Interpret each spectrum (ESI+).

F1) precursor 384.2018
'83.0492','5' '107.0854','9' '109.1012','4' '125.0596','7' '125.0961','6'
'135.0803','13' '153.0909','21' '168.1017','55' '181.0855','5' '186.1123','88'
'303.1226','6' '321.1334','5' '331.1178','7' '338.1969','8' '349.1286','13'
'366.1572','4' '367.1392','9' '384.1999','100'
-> Likely formula C19H29NO7 ([M+H]+, ion C19H30NO7+). Retention time: 231 s.
Peak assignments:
  384.1999 C19H30NO7+ (precursor)
  338.1969 C18H28NO5+
  321.1334 C17H21O6+
  303.1226 C17H19O5+
  186.1123 C9H16NO3+
  181.0855 C10H13O3+
  168.1017 C9H14NO2+
  153.0909 C9H13O2+
  125.0961 C8H13O+
  125.0596 C7H9O2+
  109.1012 C8H13+
  107.0854 C8H11+
  83.0492 C5H7O+

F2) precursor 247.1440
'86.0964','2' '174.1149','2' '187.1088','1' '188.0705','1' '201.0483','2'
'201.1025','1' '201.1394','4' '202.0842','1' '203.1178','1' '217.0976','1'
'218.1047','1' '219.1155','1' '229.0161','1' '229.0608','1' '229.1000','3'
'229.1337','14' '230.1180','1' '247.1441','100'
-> Ion formula C14H19N2O2+; adduct and structure open. Retention time: 232 s.
Peak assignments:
  247.1441 C14H19N2O2+ (precursor)
  230.1180 C14H16NO2+
  229.1337 C14H17N2O+
  217.0976 C12H13N2O2+
  203.1178 C12H15N2O+
  201.1394 C13H17N2+
  201.1025 C12H13N2O+
  188.0705 C11H10NO2+
  174.1149 C11H14N2+•
  86.0964 C5H12N+

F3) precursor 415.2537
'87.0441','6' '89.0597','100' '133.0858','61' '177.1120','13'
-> Level 3: C18H38O10 | [M+H]+ | Nonaethylene glycol or isomer | OCCOCCOCCOCCOCCOCCOCCOCCOCCO. Retention time: 232 s.
Peak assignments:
  177.1120 C8H17O4+
  89.0597 C4H9O2+
  87.0441 C4H7O2+

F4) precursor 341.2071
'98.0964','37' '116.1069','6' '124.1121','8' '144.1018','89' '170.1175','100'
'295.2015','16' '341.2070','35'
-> [M+H]+ of C17H28N2O5: Perindoprilat, CCCC(NC(C)C(=O)N1C(C(=O)O)CC2CCCCC21)C(=O)O, or an isomer much like it. Retention time: 233 s.
Peak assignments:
  341.2070 C17H29N2O5+ (precursor)
  295.2015 C16H27N2O3+
  170.1175 C9H16NO2+
  144.1018 C7H14NO2+
  124.1121 C8H14N+
  116.1069 C6H14NO+
  98.0964 C6H12N+
Chance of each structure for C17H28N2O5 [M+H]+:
  0.98 Perindoprilat, CCCC(NC(C)C(=O)N1C(C(=O)O)CC2CCCCC21)C(=O)O
  0.02 other

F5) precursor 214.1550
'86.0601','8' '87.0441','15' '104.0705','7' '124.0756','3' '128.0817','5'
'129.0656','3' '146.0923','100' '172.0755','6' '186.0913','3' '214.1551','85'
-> Likely formula C10H19N3O2 ([M+H]+, ion C10H20N3O2+). Retention time: 235 s.
Peak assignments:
  214.1551 C10H20N3O2+ (precursor)
  146.0923 C5H12N3O2+
  128.0817 C5H10N3O+
  104.0705 C4H10NO2+
  87.0441 C4H7O2+
  86.0601 C4H8NO+
Chance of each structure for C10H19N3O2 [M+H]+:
  0.21 CC(C)=CCNC(N)=NCCCC(=O)O
  0.10 N-(3-carboxypropyl)-N-(3-methyl-2-butenyl) guanidine, CC(C)=CCN(CCCC(=O)O)C(=N)N
  0.06 CC(C)=CCOC(=O)CCCN=C(N)N (in silico)
  0.63 other

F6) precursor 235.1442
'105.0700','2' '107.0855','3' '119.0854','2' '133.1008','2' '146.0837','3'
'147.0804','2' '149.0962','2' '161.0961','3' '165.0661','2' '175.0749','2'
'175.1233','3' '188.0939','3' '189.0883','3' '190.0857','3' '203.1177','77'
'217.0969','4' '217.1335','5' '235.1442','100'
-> Ion formula C13H19N2O2+; adduct and structure open. Retention time: 236 s.
Peak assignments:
  235.1442 C13H19N2O2+ (precursor)
  217.1335 C13H17N2O+
  203.1177 C12H15N2O+
  175.1233 C11H15N2+

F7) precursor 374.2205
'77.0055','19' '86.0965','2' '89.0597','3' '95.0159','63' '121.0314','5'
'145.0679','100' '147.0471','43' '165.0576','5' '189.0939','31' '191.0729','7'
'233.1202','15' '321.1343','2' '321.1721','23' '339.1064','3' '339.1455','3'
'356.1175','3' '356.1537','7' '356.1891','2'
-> No confident match or formula. Retention time: 237 s.

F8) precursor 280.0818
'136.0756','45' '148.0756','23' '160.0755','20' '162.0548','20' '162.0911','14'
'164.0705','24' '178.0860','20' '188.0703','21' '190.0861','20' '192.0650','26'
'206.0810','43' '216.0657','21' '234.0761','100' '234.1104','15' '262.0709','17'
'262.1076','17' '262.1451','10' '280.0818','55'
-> Ion formula C13H14NO6+; adduct and structure open. Retention time: 237 s.
Peak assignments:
  280.0818 C13H14NO6+ (precursor)
  262.0709 C13H12NO5+
  234.0761 C12H12NO4+
  216.0657 C12H10NO3+
  206.0810 C11H12NO3+
  192.0650 C10H10NO3+
  190.0861 C11H12NO2+
  188.0703 C11H10NO2+
  178.0860 C10H12NO2+
  164.0705 C9H10NO2+
  162.0911 C10H12NO+
  162.0548 C9H8NO2+
  160.0755 C10H10NO+
  148.0756 C9H10NO+
  136.0756 C8H10NO+

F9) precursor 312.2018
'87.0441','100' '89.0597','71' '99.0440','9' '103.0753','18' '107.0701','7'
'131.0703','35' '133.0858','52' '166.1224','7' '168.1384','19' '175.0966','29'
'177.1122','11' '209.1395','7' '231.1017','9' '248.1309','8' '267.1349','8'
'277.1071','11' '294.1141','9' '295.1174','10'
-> Likely formula C13H26O7 ([M+NH4]+, ion C13H30NO7+). Retention time: 237 s.
Peak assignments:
  177.1122 C8H17O4+
  168.1384 C10H18NO+
  166.1224 C10H16NO+
  131.0703 C6H11O3+
  107.0701 C4H11O3+
  103.0753 C5H11O2+
  99.0440 C5H7O2+
  89.0597 C4H9O2+
  87.0441 C4H7O2+
Chance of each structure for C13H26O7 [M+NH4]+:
  0.18 COCCOCCOCCOCCOCCC(=O)OC
  0.82 other

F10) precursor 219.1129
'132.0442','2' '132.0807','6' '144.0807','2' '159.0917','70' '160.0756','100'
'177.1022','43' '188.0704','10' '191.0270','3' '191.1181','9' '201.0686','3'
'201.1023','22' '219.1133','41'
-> Likely formula C12H14N2O2 ([M+H]+, ion C12H15N2O2+). Retention time: 239 s.
Peak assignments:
  219.1133 C12H15N2O2+ (precursor)
  201.1023 C12H13N2O+
  191.1181 C11H15N2O+
  188.0704 C11H10NO2+
  177.1022 C10H13N2O+
  160.0756 C10H10NO+
  159.0917 C10H11N2+
  132.0807 C9H10N+
Chance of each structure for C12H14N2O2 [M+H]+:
  0.11 N-Acetylserotonin, CC(=O)NCCc1c[nH]c2ccc(O)cc12
  0.03 3a-acetoxyl-1,2,3,3a,8,8a-hexahydropyrrolo-[2,3-b]indol, CC(=O)OC12CCNC1Nc1ccccc12
  0.86 other

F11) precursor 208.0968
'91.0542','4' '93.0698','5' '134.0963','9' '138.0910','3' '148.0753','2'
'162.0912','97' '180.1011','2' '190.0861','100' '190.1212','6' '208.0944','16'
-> Likely formula C11H13NO3 ([M+H]+, ion C11H14NO3+). Retention time: 239 s.
Peak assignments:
  208.0944 C11H14NO3+ (precursor)
  190.0861 C11H12NO2+
  162.0912 C10H12NO+
  134.0963 C9H12N+
  93.0698 C7H9+
  91.0542 C7H7+

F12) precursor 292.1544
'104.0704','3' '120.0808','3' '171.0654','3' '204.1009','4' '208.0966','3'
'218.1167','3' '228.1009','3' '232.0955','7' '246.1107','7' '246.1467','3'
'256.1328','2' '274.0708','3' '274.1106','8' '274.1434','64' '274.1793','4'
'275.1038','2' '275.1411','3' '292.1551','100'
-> Ion formula C16H22NO4+; adduct and structure open. Retention time: 241 s.
Peak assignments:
  292.1551 C16H22NO4+ (precursor)
  274.1434 C16H20NO3+
  228.1009 C14H14NO2+
  218.1167 C13H16NO2+
  208.0966 C11H14NO3+
  204.1009 C12H14NO2+
  171.0654 C8H11O4+
  120.0808 C8H10N+
  104.0704 C4H10NO2+

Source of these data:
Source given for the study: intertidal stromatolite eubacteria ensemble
Acquired on: Q Exactive
Study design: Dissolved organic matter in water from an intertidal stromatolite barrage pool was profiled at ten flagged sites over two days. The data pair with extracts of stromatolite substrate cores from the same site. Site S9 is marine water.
Material: pool water (dissolved organic matter)
Site: S6
Setting: stromatolite barrage pool
Method: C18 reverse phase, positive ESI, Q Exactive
Extract: methanol (100%)
Data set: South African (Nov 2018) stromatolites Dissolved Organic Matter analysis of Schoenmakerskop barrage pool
